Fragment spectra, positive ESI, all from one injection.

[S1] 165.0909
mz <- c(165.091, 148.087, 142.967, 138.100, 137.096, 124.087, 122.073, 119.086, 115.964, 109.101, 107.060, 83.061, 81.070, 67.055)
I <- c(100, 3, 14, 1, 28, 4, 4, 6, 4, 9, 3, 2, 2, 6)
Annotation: The ion is C10H13O2+. May be an in-source fragment. Estimated probability 0.99. It comes off at 7.7 min.
Annotated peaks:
- 67.055: C5H7+ (loss of C5H6O2)
- 81.070: C6H9+ (loss of C4H4O2)
- 109.101: C8H13+ (loss of C2O2)
- 119.086: C9H11+ (loss of CH2O2)
- 122.073: C8H10O+•
- 137.096: C9H13O+ (loss of CO)
- 165.091: precursor

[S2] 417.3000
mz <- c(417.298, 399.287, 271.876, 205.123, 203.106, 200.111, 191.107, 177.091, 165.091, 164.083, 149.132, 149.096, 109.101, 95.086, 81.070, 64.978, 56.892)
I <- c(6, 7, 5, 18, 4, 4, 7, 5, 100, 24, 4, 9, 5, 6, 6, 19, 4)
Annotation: The ion is C26H41O4+. Likely class: Prenol lipids. Estimated probability 0.98. It comes off at 7.7 min.
Annotated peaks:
- 81.070: C6H9+
- 95.086: C7H11+
- 109.101: C8H13+
- 149.096: C10H13O+
- 149.132: C11H17+
- 164.083: C10H12O2+•
- 165.091: C10H13O2+
- 177.091: C11H13O2+
- 191.107: C12H15O2+
- 205.123: C13H17O2+
- 417.298: precursor

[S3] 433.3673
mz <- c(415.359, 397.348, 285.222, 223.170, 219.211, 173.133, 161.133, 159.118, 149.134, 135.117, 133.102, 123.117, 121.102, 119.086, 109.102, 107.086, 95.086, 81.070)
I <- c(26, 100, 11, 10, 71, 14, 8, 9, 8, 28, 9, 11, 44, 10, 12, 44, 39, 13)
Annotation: The ion is C28H49O3+. Estimated probability 0.99. It comes off at 7.7 min.
Annotated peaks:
- 81.070: C6H9+
- 95.086: C7H11+
- 107.086: C8H11+
- 109.102: C8H13+
- 119.086: C9H11+
- 121.102: C9H13+
- 123.117: C9H15+
- 133.102: C10H13+
- 135.117: C10H15+
- 161.133: C12H17+
- 173.133: C13H17+
- 219.211: C16H27+
- 223.170: C14H23O2+
- 397.348: C28H45O+ (loss of 2 H2O)

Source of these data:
Sample origin: Rattus norvegicus
Mass spectrometer: Q Exactive
Preparation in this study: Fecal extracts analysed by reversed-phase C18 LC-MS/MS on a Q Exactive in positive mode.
Run details: setting: normal light-dark cycle; treatment: prebiotic diet; material: feces
Data set: ONR Primary - Rat - fecal
